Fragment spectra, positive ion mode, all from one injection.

Scan(spectrum="S1", charge_state="1+", prec_mz=206.1388, mz=[73.065, 74.060, 75.044, 84.045, 84.081, 88.076, 98.060, 100.076, 101.060, 112.076, 114.055, 114.092, 116.071, 126.055, 142.086, 156.066, 174.112, 206.139], rel=[9, 19, 13, 9, 19, 20, 100, 10, 18, 14, 9, 9, 42, 8, 69, 9, 86, 76], annotation=["C4H9O+ (C5H11NO3 lost)", "C3H8NO+ (C6H12O3 lost)", "C3H7O2+ (C6H13NO2 lost)", "C4H6NO+ (C5H14O3 lost)", "C5H10N+ (C4H10O4 lost)", "C4H10NO+ (C5H10O3 lost)", "C5H8NO+ (C4H12O3 lost)", "C5H10NO+ (C4H10O3 lost)", "C5H9O2+ (C4H11NO2 lost)", "C6H10NO+ (C3H10O3 lost)", "", "C6H12NO+ (C3H8O3 lost)", "C5H10NO2+ (C4H10O2 lost)", "C6H8NO2+ (C3H12O2 lost)", "C7H12NO2+ (C2H8O2 lost)", "", "C8H16NO3+ (CH4O lost)", "C9H20NO4+ precursor"])
Interpretation: The ion is C9H20NO4+. Elutes at 1.1 min.

Scan(spectrum="S2", charge_state="1+", prec_mz=242.1001, mz=[177.979, 182.117, 201.073, 210.074, 224.091, 224.108, 224.129, 242.100], rel=[3, 1, 70, 3, 3, 3, 2, 100], annotation=["", "", "C7H14NaO5+ (C2H3N lost)", "", "", "", "", "C9H17NNaO5+ precursor"])
Interpretation: Ion C9H17NNaO5+, likely [M+Na]+ of C9H17NO5; structure open. This ion alone may not settle the call. Elutes at 1.2 min.

Scan(spectrum="S3", charge_state="1+", prec_mz=259.1293, mz=[86.060, 114.055, 140.070, 146.081, 151.086, 163.087, 170.081, 172.097, 184.084, 185.092, 199.107, 211.107, 212.079, 213.087, 223.108, 241.118, 244.105, 259.129], rel=[2, 1, 1, 1, 1, 1, 1, 2, 9, 2, 1, 1, 3, 5, 3, 1, 19, 100], annotation=["C4H8NO+ (C7H11NO4 lost)", "C5H8NO2+ (C6H11NO3 lost)", "", "C6H12NO3+ (C5H7NO2 lost)", "", "", "C8H12NO3+ (C3H7NO2 lost)", "C8H14NO3+ (C3H5NO2 lost)", "C8H12N2O3+•", "C8H13N2O3+ (C3H6O2 lost)", "C9H15N2O3+ (C2H4O2 lost)", "C10H15N2O3+ (CH4O2 lost)", "C9H12N2O4+•", "C9H13N2O4+ (C2H6O lost)", "C11H15N2O3+ (2 H2O lost)", "C11H17N2O4+ (H2O lost)", "C10H16N2O5+•", "C11H19N2O5+ precursor"])
Interpretation: Ion C11H19N2O5+, likely [M+H]+ of C11H18N2O5; structure open. Elutes at 1.2 min.
Structure candidates for C11H18N2O5 [M+H]+, most likely first: 29% aplysiapalythine C, CN=C1CC(O)(CO)CC(NCC(=O)O)=C1OC; 6% COC1=C(NC=C(O)CO)CC(O)(CO)CC1=N (in silico); 65% none of these

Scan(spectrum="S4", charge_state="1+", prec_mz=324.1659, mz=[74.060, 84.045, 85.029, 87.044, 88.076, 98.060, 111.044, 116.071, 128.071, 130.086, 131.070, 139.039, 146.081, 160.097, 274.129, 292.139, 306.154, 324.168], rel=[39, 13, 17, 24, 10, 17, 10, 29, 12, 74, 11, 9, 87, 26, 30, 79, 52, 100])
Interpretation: No annotation. Elutes at 1.2 min.

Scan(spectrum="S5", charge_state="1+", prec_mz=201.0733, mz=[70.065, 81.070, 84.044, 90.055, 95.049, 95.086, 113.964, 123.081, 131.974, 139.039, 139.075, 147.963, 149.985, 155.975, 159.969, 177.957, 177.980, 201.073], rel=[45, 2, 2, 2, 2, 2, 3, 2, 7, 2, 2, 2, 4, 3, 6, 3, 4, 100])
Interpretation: Unknown. Elutes at 1.2 min.

Scan(spectrum="S6", charge_state="1+", prec_mz=180.1020, mz=[56.965, 97.992, 105.034, 107.073, 110.035, 116.002, 120.081, 121.089, 128.046, 134.060, 134.096, 137.082, 152.071, 153.041, 162.055, 162.077, 162.091, 180.102], rel=[4, 1, 2, 4, 4, 2, 3, 2, 1, 1, 1, 2, 1, 1, 1, 1, 3, 100], annotation=["", "", "C7H5O+ (C3H9NO lost)", "C7H9N+•", "", "", "C8H10N+ (C2H4O2 lost)", "C8H11N+•", "", "C8H8NO+ (C2H6O lost)", "C9H12N+ (CH2O2 lost)", "", "C8H10NO2+ (C2H4 lost)", "", "", "", "C10H12NO+ (H2O lost)", "C10H14NO2+ precursor"])
Interpretation: The ion is C10H14NO2+. Elutes at 1.2 min.

Scan(spectrum="S7", charge_state="1+", prec_mz=206.1025, mz=[60.045, 74.060, 84.045, 88.076, 96.045, 97.029, 98.060, 112.076, 114.055, 116.071, 118.086, 126.055, 128.071, 142.086, 143.993, 156.065, 174.076, 174.112], rel=[10, 18, 13, 8, 8, 19, 25, 10, 61, 8, 37, 31, 8, 15, 9, 100, 26, 39], annotation=["C2H6NO+ (C6H10O4 lost)", "C3H8NO+ (C5H8O4 lost)", "C4H6NO+ (C4H10O4 lost)", "C4H10NO+ (C4H6O4 lost)", "C5H6NO+ (C3H10O4 lost)", "C5H5O2+ (C3H11NO3 lost)", "C5H8NO+ (C3H8O4 lost)", "C6H10NO+ (C2H6O4 lost)", "C5H8NO2+ (C3H8O3 lost)", "C5H10NO2+ (C3H6O3 lost)", "C5H12NO2+ (C3H4O3 lost)", "C6H8NO2+ (C2H8O3 lost)", "C6H10NO2+ (C2H6O3 lost)", "C7H12NO2+ (CH2O2 + H2O lost)", "", "C7H10NO3+ (CH6O2 lost)", "C7H12NO4+ (CH4O lost)", ""])
Interpretation: The ion is C8H16NO5+. Elutes at 1.2 min.

Scan(spectrum="S8", charge_state="1+", prec_mz=250.1289, mz=[60.045, 84.045, 85.029, 90.055, 96.045, 98.060, 111.044, 126.055, 129.055, 138.055, 140.070, 144.066, 168.066, 186.076, 200.092, 218.103, 218.138, 232.076], rel=[13, 32, 15, 19, 18, 15, 17, 99, 15, 100, 13, 32, 40, 36, 19, 48, 24, 26], annotation=["C2H6NO+ (C8H14O5 lost)", "C4H6NO+ (C6H14O5 lost)", "C4H5O2+ (C6H15NO4 lost)", "C3H8NO2+ (C7H12O4 lost)", "C5H6NO+ (C5H14O5 lost)", "C5H8NO+ (C5H12O5 lost)", "C6H7O2+ (C4H13NO4 lost)", "C6H8NO2+ (C4H12O4 lost)", "C6H9O3+ (C4H11NO3 lost)", "C7H8NO2+ (C3H12O4 lost)", "C7H10NO2+ (C3H10O4 lost)", "C6H10NO3+ (C4H10O3 lost)", "C8H10NO3+ (C2H10O3 lost)", "C8H12NO4+ (C2H8O2 lost)", "C9H14NO4+ (CH6O2 lost)", "C9H16NO5+ (CH4O lost)", "", ""])
Interpretation: Ion C10H20NO6+, likely [M+H]+ of C10H19NO6; structure open. Likely class: Organooxygen compounds. Elutes at 1.2 min.

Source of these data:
Listed for the study as a whole: environmental samples, Synechococcus
Instrument: Q Exactive
Study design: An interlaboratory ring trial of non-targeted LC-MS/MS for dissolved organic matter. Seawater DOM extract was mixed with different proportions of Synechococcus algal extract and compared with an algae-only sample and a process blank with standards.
Material: marine DOM extract only
Method: positive mode, Q Exactive, MS2 DDA
Dataset: DOM LCMS Interlab Ring Trial - Lab 2
